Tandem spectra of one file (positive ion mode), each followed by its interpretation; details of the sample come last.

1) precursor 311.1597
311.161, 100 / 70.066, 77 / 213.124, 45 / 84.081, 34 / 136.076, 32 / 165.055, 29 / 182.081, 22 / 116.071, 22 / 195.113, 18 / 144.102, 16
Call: C15H23N2O5+; most likely C15H22N2O5 as [M+H]+. No structure assigned. It comes off at 31 s.
Peak assignments: 311.161 precursor; 213.124 C10H17N2O3+ (loss of C5H6O2); 195.113 C10H15N2O2+; 182.081 C9H12NO3+; 165.055 C9H9O3+; 144.102 C7H14NO2+; 136.076 C8H10NO+; 116.071 C5H10NO2+; 84.081 C5H10N+; 70.066 C4H8N+
Chance of each structure for C15H22N2O5 [M+H]+: NCCCCC(NC(Cc1ccc(O)cc1)C(=O)O)C(=O)O 11%; none of these 89%

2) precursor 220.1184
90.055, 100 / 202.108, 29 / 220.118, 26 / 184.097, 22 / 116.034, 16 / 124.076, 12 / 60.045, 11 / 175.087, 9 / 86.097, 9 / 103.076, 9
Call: Neutral formula C9H17NO5 ([M+H]+); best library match pantothenic acid, SMILES CC(C)(CO)C(O)C(=O)NCCC(=O)O. It comes off at 31 s.
Peak assignments: 220.118 precursor; 202.108 C9H16NO4+ (loss of H2O); 184.097 C9H14NO3+ (loss of 2 H2O); 124.076 C7H10NO+ (loss of C2H8O4); 116.034 C4H6NO3+; 103.076 C5H11O2+; 90.055 C3H8NO2+; 86.097 C5H12N+

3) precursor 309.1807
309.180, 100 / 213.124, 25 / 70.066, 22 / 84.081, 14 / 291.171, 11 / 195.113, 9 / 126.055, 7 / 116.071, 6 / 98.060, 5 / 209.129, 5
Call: Composition C16H25N2O4+; not identified further. It comes off at 32 s.
Peak assignments: 309.180 precursor; 291.171 C16H23N2O3+ (loss of H2O); 213.124 C10H17N2O3+ (loss of C6H8O); 209.129 C11H17N2O2+; 195.113 C10H15N2O2+; 126.055 C6H8NO2+; 116.071 C5H10NO2+; 98.060 C5H8NO+; 84.081 C5H10N+; 70.066 C4H8N+

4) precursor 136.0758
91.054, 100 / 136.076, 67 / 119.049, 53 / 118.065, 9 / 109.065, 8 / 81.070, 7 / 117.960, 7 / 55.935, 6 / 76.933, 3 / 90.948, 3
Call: Composition C8H10NO+; not identified further. Possibly an in-source product of scan 1. It comes off at 35 s.
Peak assignments: 136.076 precursor; 119.049 C8H7O+ (loss of NH3); 118.065 C8H8N+ (loss of H2O); 109.065 C7H9O+ (loss of HCN); 91.054 C7H7+ (loss of CH3NO); 81.070 C6H9+ (loss of C2HNO)

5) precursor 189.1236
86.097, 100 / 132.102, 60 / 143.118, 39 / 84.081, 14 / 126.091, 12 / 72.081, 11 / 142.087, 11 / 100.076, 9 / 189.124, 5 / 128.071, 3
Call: C8H17N2O3+; most likely C8H16N2O3 as [M+H]+. No structure assigned. Class: Carboxylic acids and derivatives. It comes off at 35 s.
Peak assignments: 189.124 precursor; 143.118 C7H15N2O+ (loss of CH2O2); 142.087 C7H12NO2+ (loss of CH5NO); 132.102 C6H14NO2+ (loss of C2H3NO); 126.091 C7H12NO+ (loss of CH5NO2); 100.076 C5H10NO+ (loss of C3H7NO2); 86.097 C5H12N+; 84.081 C5H10N+; 72.081 C4H10N+
Chance of each structure for C8H16N2O3 [M+H]+: Gly-Ile, CCC(C)C(NC(=O)CN)C(=O)O 15%; Gly-Leu, CC(C)CC(NC(=O)CN)C(=O)O 12%; none of these 73%

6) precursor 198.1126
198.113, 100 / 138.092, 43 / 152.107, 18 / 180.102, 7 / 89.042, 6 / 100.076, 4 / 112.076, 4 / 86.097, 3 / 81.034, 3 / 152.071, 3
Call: Composition C10H16NO3+; not identified further. It comes off at 38 s.
Peak assignments: 198.113 precursor; 180.102 C10H14NO2+ (loss of H2O); 152.107 C9H14NO+ (loss of CH2O2); 152.071 C8H10NO2+ (loss of C2H6O); 138.092 C8H12NO+ (loss of C2H4O2); 112.076 C6H10NO+ (loss of C4H6O2); 100.076 C5H10NO+ (loss of C5H6O2); 86.097 C5H12N+; 81.034 C5H5O+

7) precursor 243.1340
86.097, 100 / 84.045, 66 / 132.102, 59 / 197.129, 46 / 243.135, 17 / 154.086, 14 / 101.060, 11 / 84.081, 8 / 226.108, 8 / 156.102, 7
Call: Level 3: related to the [M+H]+ ion of Pyroglutamylvaline, CC(C)C(NC(=O)C1CCC(=O)N1)C(=O)O, with +CH2 (+14.0157 Da). That gives C11H18N2O4 ([M+H]+). The link is tentative. It comes off at 39 s.
Peak assignments: 243.135 precursor; 197.129 C10H17N2O2+ (loss of CH2O2); 132.102 C6H14NO2+; 86.097 C5H12N+; 84.081 C5H10N+; 84.045 C4H6NO+

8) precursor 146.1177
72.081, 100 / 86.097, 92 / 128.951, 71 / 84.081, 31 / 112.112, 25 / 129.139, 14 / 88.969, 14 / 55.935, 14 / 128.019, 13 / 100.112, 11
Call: Composition C7H16NO2+; not identified further. It comes off at 44 s.
Peak assignments: 100.112 C6H14N+ (loss of CH2O2); 86.097 C5H12N+ (loss of C2H4O2); 84.081 C5H10N+ (loss of C2H6O2); 72.081 C4H10N+ (loss of C3H6O2)

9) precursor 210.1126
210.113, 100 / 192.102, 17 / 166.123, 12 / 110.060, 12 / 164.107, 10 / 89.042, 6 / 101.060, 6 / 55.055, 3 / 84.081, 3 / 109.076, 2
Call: C11H16NO3+; most likely C11H15NO3 as [M+H]+. No structure assigned. It comes off at 50 s.
Peak assignments: 210.113 precursor; 192.102 C11H14NO2+ (loss of H2O); 166.123 C10H16NO+ (loss of CO2); 164.107 C10H14NO+ (loss of CH2O2); 110.060 C6H8NO+; 101.060 C5H9O2+; 84.081 C5H10N+; 55.055 C4H7+

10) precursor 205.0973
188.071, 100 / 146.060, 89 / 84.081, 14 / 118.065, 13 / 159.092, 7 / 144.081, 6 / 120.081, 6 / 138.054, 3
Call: [M+H]+, C11H12N2O2, NC(Cc1c[nH]c2ccccc12)C(=O)O, Tryptophan [level 2] The isomer O=C(O)CNCc1c[nH]c2ccccc12 fits about as well. It comes off at 50 s.
Peak assignments: 188.071 C11H10NO2+ (loss of NH3); 159.092 C10H11N2+ (loss of CH2O2); 146.060 C9H8NO+ (loss of C2H5NO); 144.081 C10H10N+ (loss of CH3NO2); 118.065 C8H8N+ (loss of C3H5NO2)

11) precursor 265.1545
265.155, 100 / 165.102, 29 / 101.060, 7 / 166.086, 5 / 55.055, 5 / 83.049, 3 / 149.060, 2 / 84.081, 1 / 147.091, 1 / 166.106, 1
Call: Composition C14H21N2O3+; not identified further. It comes off at 51 s.
Peak assignments: 265.155 precursor; 166.086 C9H12NO2+ (loss of C5H9NO); 165.102 C9H13N2O+; 149.060 C9H9O2+; 147.091 C9H11N2+; 101.060 C5H9O2+; 84.081 C5H10N+; 83.049 C5H7O+; 55.055 C4H7+

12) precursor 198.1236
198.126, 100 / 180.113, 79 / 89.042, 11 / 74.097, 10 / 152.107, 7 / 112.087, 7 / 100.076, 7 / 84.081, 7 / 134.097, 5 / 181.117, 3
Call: Unknown. It comes off at 55 s.

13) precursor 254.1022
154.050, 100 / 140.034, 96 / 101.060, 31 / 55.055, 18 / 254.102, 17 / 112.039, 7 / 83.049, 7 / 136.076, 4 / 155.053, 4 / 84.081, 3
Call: Composition C12H16NO5+; not identified further. Class: Pyridines and derivatives. It comes off at 57 s.
Peak assignments: 254.102 precursor; 154.050 C7H8NO3+; 140.034 C6H6NO3+; 136.076 C8H10NO+; 112.039 C5H6NO2+; 101.060 C5H9O2+; 83.049 C5H7O+; 55.055 C4H7+

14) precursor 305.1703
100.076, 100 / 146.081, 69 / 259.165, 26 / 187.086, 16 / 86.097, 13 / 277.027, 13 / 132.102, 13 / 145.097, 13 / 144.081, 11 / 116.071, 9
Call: C13H25N2O6+; most likely C13H24N2O6 as [M+H]+. No structure assigned. Class: Carboxylic acids and derivatives. It comes off at 57 s.
Peak assignments: 259.165 C12H23N2O4+ (loss of CH2O2); 187.086 C11H11N2O+; 146.081 C6H12NO3+; 145.097 C6H13N2O2+; 144.081 C10H10N+; 132.102 C6H14NO2+; 116.071 C5H10NO2+; 100.076 C5H10NO+; 86.097 C5H12N+
Chance of each structure for C13H24N2O6 [M+H]+: CCC(C)C(NC(=O)C(NC(C)C(=O)O)C(C)O)C(=O)O (in silico) 5%; CCC(C)C(NC(=O)C(C)NC(C(=O)O)C(C)O)C(=O)O (in silico) 5%; none of these 90%

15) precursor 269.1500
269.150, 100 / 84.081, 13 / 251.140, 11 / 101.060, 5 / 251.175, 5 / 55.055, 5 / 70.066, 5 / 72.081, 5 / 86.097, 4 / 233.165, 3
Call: Tentative composition C13H21N2O4+. It comes off at 60 s.
Peak assignments: 269.150 precursor; 251.140 C13H19N2O3+ (loss of H2O); 101.060 C5H9O2+; 86.097 C5H12N+; 84.081 C5H10N+; 72.081 C4H10N+; 70.066 C4H8N+; 55.055 C4H7+

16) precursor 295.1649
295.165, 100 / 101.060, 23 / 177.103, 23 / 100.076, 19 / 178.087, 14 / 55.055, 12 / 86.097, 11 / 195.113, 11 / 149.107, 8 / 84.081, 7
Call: Composition C15H23N2O4+; not identified further. It comes off at 67 s.
Peak assignments: 295.165 precursor; 195.113 C10H15N2O2+; 178.087 C10H12NO2+; 177.103 C10H13N2O+; 149.107 C9H13N2+; 101.060 C5H9O2+; 100.076 C5H10NO+; 86.097 C5H12N+; 84.081 C5H10N+; 55.055 C4H7+

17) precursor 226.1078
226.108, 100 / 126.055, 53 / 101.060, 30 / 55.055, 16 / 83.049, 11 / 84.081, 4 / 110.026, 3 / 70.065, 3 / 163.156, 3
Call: C11H16NO4+; most likely C11H15NO4 as [M+H]+. No structure assigned. It comes off at 84 s.
Peak assignments: 226.108 precursor; 126.055 C6H8NO2+; 101.060 C5H9O2+; 84.081 C5H10N+; 83.049 C5H7O+; 70.065 C4H8N+; 55.055 C4H7+
Chance of each structure for C11H15NO4 [M+H]+: 5-(3-hydroxy-2-methyl-4-oxo-1-pyridinyl)pentanoic acid, Cc1c(O)c(=O)ccn1CCCCC(=O)O 12%; Cc1cc(O)cc(=O)n1CCCCC(=O)O (in silico) 6%; none of these 82%

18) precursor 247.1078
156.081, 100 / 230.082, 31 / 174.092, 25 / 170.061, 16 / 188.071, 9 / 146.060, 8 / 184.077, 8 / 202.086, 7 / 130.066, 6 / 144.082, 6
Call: C13H15N2O3+; most likely C13H14N2O3 as [M+H]+. No structure assigned. It comes off at 86 s.
Peak assignments: 230.082 C13H12NO3+ (loss of NH3); 202.086 C12H12NO2+ (loss of CH3NO); 188.071 C11H10NO2+ (loss of C2H5NO); 184.077 C12H10NO+ (loss of CH5NO2); 174.092 C11H12NO+ (loss of C2H3NO2); 170.061 C11H8NO+ (loss of C2H7NO2); 156.081 C11H10N+ (loss of C2H5NO3); 146.060 C9H8NO+; 144.082 C10H10N+; 130.066 C9H8N+
Chance of each structure for C13H14N2O3 [M+H]+: O=C(O)C1Cc2c([nH]c3ccccc23)C(CO)N1 43%; 2-amino-5-(1H-indol-3-yl)-4-oxopentanoic acid, NC(CC(=O)Cc1c[nH]c2ccccc12)C(=O)O 4%; none of these 53%

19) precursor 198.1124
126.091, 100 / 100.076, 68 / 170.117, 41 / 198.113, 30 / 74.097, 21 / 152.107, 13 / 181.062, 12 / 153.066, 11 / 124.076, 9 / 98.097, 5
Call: Composition C10H16NO3+; not identified further. It comes off at 101 s.
Peak assignments: 198.113 precursor; 170.117 C9H16NO2+ (loss of CO); 152.107 C9H14NO+ (loss of CH2O2); 126.091 C7H12NO+ (loss of C3H4O2); 124.076 C7H10NO+ (loss of C3H6O2); 100.076 C5H10NO+ (loss of C5H6O2); 98.097 C6H12N+; 74.097 C4H12N+

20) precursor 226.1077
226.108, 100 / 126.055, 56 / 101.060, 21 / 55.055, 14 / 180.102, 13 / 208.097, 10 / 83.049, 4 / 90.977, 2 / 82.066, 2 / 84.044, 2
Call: C11H16NO4+; most likely C11H15NO4 as [M+H]+. No structure assigned. It comes off at 114 s.
Peak assignments: 226.108 precursor; 208.097 C11H14NO3+ (loss of H2O); 180.102 C10H14NO2+ (loss of CH2O2); 126.055 C6H8NO2+; 101.060 C5H9O2+; 83.049 C5H7O+; 55.055 C4H7+
Chance of each structure for C11H15NO4 [M+H]+: 5-(3-hydroxy-2-methyl-4-oxo-1-pyridinyl)pentanoic acid, Cc1c(O)c(=O)ccn1CCCCC(=O)O 17%; Cc1cc(O)cc(=O)n1CCCCC(=O)O (in silico) 6%; none of these 77%

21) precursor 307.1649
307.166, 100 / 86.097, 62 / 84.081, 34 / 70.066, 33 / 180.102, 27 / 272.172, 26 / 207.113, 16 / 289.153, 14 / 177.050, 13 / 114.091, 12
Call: Tentative composition C16H23N2O4+. It comes off at 115 s.
Peak assignments: 307.166 precursor; 207.113 C11H15N2O2+; 180.102 C10H14NO2+; 114.091 C6H12NO+; 86.097 C5H12N+; 84.081 C5H10N+; 70.066 C4H8N+

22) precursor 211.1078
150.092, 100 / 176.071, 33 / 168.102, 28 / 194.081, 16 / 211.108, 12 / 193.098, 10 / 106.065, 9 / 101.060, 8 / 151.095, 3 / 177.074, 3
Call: C10H15N2O3+; most likely C10H14N2O3 as [M+H]+. No structure assigned. It comes off at 117 s.
Peak assignments: 211.108 precursor; 194.081 C10H12NO3+ (loss of NH3); 193.098 C10H13N2O2+ (loss of H2O); 176.071 C10H10NO2+ (loss of H2O + NH3); 168.102 C9H14NO2+ (loss of HNCO); 150.092 C9H12NO+ (loss of CH3NO2); 106.065 C7H8N+; 101.060 C5H9O2+
Chance of each structure for C10H14N2O3 [M+H]+: NC(=O)c1ccn(CCCCC(=O)O)c1 (in silico) 10%; none of these 90%

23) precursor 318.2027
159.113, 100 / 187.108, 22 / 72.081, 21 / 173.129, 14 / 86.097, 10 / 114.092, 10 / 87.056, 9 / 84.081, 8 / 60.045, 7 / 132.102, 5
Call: C14H28N3O5+; most likely C14H27N3O5 as [M+H]+. No structure assigned. Class: Carboxylic acids and derivatives. It comes off at 125 s.
Peak assignments: 187.108 C8H15N2O3+; 173.129 C8H17N2O2+; 159.113 C7H15N2O2+; 132.102 C6H14NO2+; 114.092 C6H12NO+; 87.056 C3H7N2O+; 86.097 C5H12N+; 84.081 C5H10N+; 72.081 C4H10N+; 60.045 C2H6NO+
Chance of each structure for C14H27N3O5 [M+H]+: Ser-Val-Leu, CC(C)CC(NC(=O)C(NC(=O)C(N)CO)C(C)C)C(=O)O 15%; Ser-Val-Ile, CCC(C)C(NC(=O)C(NC(=O)C(N)CO)C(C)C)C(=O)O 12%; none of these 73%

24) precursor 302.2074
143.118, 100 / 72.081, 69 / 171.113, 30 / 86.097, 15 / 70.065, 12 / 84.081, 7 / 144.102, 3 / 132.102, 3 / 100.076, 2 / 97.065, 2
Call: C14H28N3O4+; most likely C14H27N3O4 as [M+H]+. No structure assigned. It comes off at 127 s.
Peak assignments: 171.113 C8H15N2O2+; 143.118 C7H15N2O+; 86.097 C5H12N+; 84.081 C5H10N+; 72.081 C4H10N+; 70.065 C4H8N+
Chance of each structure for C14H27N3O4 [M+H]+: Ala-Val-Ile, CCC(C)C(NC(=O)C(NC(=O)C(C)N)C(C)C)C(=O)O 18%; Ala-Val-Leu, CC(C)CC(NC(=O)C(NC(=O)C(C)N)C(C)C)C(=O)O 12%; none of these 70%

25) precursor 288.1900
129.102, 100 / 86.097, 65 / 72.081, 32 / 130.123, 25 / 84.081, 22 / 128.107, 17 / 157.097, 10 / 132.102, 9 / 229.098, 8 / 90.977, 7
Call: C13H26N3O4+; most likely C13H25N3O4 as [M+H]+. No structure assigned. It comes off at 128 s.
Peak assignments: 157.097 C7H13N2O2+; 132.102 C6H14NO2+; 130.123 C7H16NO+; 129.102 C6H13N2O+; 128.107 C7H14NO+; 86.097 C5H12N+; 84.081 C5H10N+; 72.081 C4H10N+
Chance of each structure for C13H25N3O4 [M+H]+: Gly-Ile-Val, CCC(C)C(NC(=O)CN)C(=O)NC(C(=O)O)C(C)C 7%; Gly-Val-Ile, CCC(C)C(NC(=O)C(NC(=O)CN)C(C)C)C(=O)O 6%; none of these 87%

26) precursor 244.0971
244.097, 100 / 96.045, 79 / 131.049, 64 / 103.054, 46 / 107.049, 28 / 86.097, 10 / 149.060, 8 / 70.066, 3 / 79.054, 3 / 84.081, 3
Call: Composition C14H14NO3+; not identified further. Class: Phenylpropanoic acids. It comes off at 132 s.
Peak assignments: 244.097 precursor; 149.060 C9H9O2+ (loss of C5H5NO); 131.049 C9H7O+; 107.049 C7H7O+; 103.054 C8H7+; 96.045 C5H6NO+; 79.054 C6H7+; 70.066 C4H8N+
Chance of each structure for C14H14NO3 [M]+: 2-(3-hydroxypyridin-1-ium-1-yl)-3-phenylpropanoate, O=C(O)C(Cc1ccccc1)[n+]1cccc(O)c1 30%; none of these 70%

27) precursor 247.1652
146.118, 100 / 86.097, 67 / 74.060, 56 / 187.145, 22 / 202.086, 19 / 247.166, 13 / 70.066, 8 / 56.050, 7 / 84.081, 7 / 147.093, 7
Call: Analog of Thr-Ile (CCC(C)C(NC(=O)C(N)C(C)O)C(=O)O); mass difference +14.0157, +CH2. Ion C11H23N2O4+, neutral C11H22N2O4. The scaffold is a hypothesis. It comes off at 132 s.
Peak assignments: 247.166 precursor; 187.145 C9H19N2O2+ (loss of C2H4O2); 146.118 C7H16NO2+; 86.097 C5H12N+; 84.081 C5H10N+; 74.060 C3H8NO+; 70.066 C4H8N+; 56.050 C3H6N+

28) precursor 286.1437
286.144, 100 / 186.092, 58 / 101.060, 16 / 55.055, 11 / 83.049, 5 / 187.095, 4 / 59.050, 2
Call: Composition C17H20NO3+; not identified further. It comes off at 133 s.
Peak assignments: 286.144 precursor; 186.092 C12H12NO+; 101.060 C5H9O2+; 83.049 C5H7O+; 55.055 C4H7+

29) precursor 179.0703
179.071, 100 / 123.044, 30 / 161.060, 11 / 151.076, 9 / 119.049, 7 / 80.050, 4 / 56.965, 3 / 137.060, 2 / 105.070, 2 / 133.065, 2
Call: C10H11O3+; most likely C10H10O3 as [M+H]+. No structure assigned. It comes off at 135 s.
Peak assignments: 179.071 precursor; 161.060 C10H9O2+ (loss of H2O); 151.076 C9H11O2+ (loss of CO); 137.060 C8H9O2+ (loss of C2H2O); 133.065 C9H9O+ (loss of CH2O2); 123.044 C7H7O2+ (loss of C3H4O); 119.049 C8H7O+ (loss of C2H4O2); 105.070 C8H9+ (loss of C2H2O3)
Chance of each structure for C10H10O3 [M+H]+: 5,6-dihydroxy-2-methyl-2,3-dihydroinden-1-one, CC1Cc2cc(O)c(O)cc2C1=O 17%; 3-(3,4-dihydroxyphenyl)-2-methylprop-2-enal, CC(C=O)=Cc1ccc(O)c(O)c1 4%; 6,7-dihydroxy-3,4-dihydro-2H-naphthalen-1-one, O=C1CCCc2cc(O)c(O)cc21 3%; none of these 76%

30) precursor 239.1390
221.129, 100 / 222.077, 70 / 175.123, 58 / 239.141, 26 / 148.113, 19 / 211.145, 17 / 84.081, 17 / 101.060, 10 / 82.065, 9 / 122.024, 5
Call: C12H19N2O3+; most likely C12H18N2O3 as [M+H]+. No structure assigned. It comes off at 138 s.
Peak assignments: 239.141 precursor; 221.129 C12H17N2O2+ (loss of H2O); 211.145 C11H19N2O2+ (loss of CO); 175.123 C11H15N2+ (loss of CH2O2 + H2O); 148.113 C10H14N+ (loss of C2H5NO3); 122.024 C6H4NO2+; 101.060 C5H9O2+; 84.081 C5H10N+; 82.065 C5H8N+

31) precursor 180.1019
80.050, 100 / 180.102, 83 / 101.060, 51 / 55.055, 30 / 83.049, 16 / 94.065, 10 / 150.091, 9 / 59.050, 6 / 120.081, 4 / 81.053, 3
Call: Composition C10H14NO2+; not identified further. It comes off at 140 s.
Peak assignments: 180.102 precursor; 150.091 C9H12NO+ (loss of CH2O); 120.081 C8H10N+ (loss of C2H4O2); 101.060 C5H9O2+ (loss of C5H5N); 94.065 C6H8N+ (loss of C4H6O2); 83.049 C5H7O+ (loss of C5H7NO); 80.050 C5H6N+; 59.050 C3H7O+; 55.055 C4H7+
Chance of each structure for C10H14NO2 [M]+: carboxybutylpyridinium, O=C(O)CCCC[n+]1ccccc1 29%; none of these 71%

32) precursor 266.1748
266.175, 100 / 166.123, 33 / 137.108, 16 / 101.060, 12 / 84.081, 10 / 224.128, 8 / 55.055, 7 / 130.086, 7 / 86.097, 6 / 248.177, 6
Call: Composition C15H24NO3+; not identified further. It comes off at 140 s.
Peak assignments: 266.175 precursor; 224.128 C12H18NO3+ (loss of C3H6); 166.123 C10H16NO+; 130.086 C6H12NO2+; 101.060 C5H9O2+; 86.097 C5H12N+; 84.081 C5H10N+; 55.055 C4H7+

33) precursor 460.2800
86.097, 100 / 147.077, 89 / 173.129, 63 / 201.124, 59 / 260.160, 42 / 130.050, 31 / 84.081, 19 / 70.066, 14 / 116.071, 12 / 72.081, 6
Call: C20H38N5O7+; most likely C20H37N5O7 as [M+H]+. No structure assigned. It comes off at 145 s.
Peak assignments: 260.160 C11H22N3O4+; 201.124 C9H17N2O3+; 173.129 C8H17N2O2+; 147.077 C5H11N2O3+; 130.050 C5H8NO3+; 116.071 C5H10NO2+; 86.097 C5H12N+; 84.081 C5H10N+; 72.081 C4H10N+; 70.066 C4H8N+

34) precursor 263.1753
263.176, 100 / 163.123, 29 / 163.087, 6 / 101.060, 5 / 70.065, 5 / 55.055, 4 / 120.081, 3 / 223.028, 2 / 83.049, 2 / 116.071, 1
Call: Composition C15H23N2O2+; not identified further. It comes off at 146 s.
Peak assignments: 263.176 precursor; 163.123 C10H15N2+; 163.087 C9H11N2O+; 120.081 C8H10N+; 116.071 C5H10NO2+; 101.060 C5H9O2+; 83.049 C5H7O+; 70.065 C4H8N+; 55.055 C4H7+
Chance of each structure: CN1CCCC1c1ccc[n+](CCCCC(=O)O)c1 as [M]+ (in silico) 10%; 5-hydroxy-1-(4-phenylpiperazin-1-yl)pentan-1-one, O=C(CCCCO)N1CCN(c2ccccc2)CC1 as [M+H]+ 5%; O=C(CCCCO)N1CCCCC1c1cccnc1 as [M+H]+ (in silico) 3%; none of these 82%

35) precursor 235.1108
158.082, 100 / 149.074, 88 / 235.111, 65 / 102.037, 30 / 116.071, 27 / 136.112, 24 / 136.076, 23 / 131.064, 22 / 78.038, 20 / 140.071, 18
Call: C9H19N2O3S+; most likely C9H18N2O3S as [M+H]+. No structure assigned. It comes off at 147 s.
Peak assignments: 235.111 precursor; 158.082 C7H12NO3+ (loss of C2H7NS); 149.074 C5H13N2OS+ (loss of C4H6O2); 140.071 C7H10NO2+ (loss of C2H9NOS); 136.112 C9H14N+ (loss of H5NO3S); 136.076 C8H10NO+ (loss of CH9NO2S); 131.064 C5H11N2S+; 116.071 C5H10NO2+; 102.037 C4H8NS+; 78.038 C2H8NS+
Chance of each structure for C9H18N2O3S [M+H]+: CC(O)CC(=O)NCCC(=O)NCCS (in silico) 13%; none of these 87%

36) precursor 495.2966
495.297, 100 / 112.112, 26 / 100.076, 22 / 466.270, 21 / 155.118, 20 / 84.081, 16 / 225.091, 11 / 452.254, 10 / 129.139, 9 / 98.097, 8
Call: C28H39N4O4+; most likely C28H38N4O4 as [M+H]+. No structure assigned. It comes off at 148 s.
Peak assignments: 495.297 precursor; 466.270 C27H36N3O4+ (loss of CH3N); 452.254 C26H34N3O4+ (loss of C2H5N); 225.091 C15H13O2+; 155.118 C8H15N2O+; 129.139 C7H17N2+; 112.112 C7H14N+; 100.076 C5H10NO+; 98.097 C6H12N+; 84.081 C5H10N+
Chance of each structure for C28H38N4O4 [M+H]+: O=C1CC2NCCCNCCCCN(CCCN1)C(=O)CCc1ccc(O)c(c1)Oc1ccc2cc1 (in silico) 18%; none of these 82%

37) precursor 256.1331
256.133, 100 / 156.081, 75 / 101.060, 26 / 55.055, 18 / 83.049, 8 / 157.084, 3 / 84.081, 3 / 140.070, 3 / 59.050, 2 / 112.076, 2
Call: C16H18NO2+; most likely C16H18NO2 as [M]+. No structure assigned. It comes off at 148 s.
Peak assignments: 256.133 precursor; 156.081 C11H10N+; 101.060 C5H9O2+; 83.049 C5H7O+; 55.055 C4H7+
Chance of each structure for C16H18NO2 [M]+: O=C(O)CCCC[n+]1ccc(-c2ccccc2)cc1 (in silico) 18%; O=C(O)CCCC[n+]1cccc(-c2ccccc2)c1 (in silico) 3%; none of these 79%

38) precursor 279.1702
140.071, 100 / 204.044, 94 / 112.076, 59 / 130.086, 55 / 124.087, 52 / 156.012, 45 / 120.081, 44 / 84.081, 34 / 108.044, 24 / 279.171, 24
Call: Composition C15H23N2O3+; not identified further. It comes off at 149 s.
Peak assignments: 279.171 precursor; 140.071 C7H10NO2+; 130.086 C6H12NO2+; 120.081 C8H10N+; 112.076 C6H10NO+; 108.044 C6H6NO+; 84.081 C5H10N+

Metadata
Source: Rattus norvegicus
MS platform: Q Exactive
Preparation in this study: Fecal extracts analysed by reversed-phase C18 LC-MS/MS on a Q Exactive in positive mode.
Treatment: control diet
Material: feces
Dataset: ONR Primary - Rat - fecal
MassIVE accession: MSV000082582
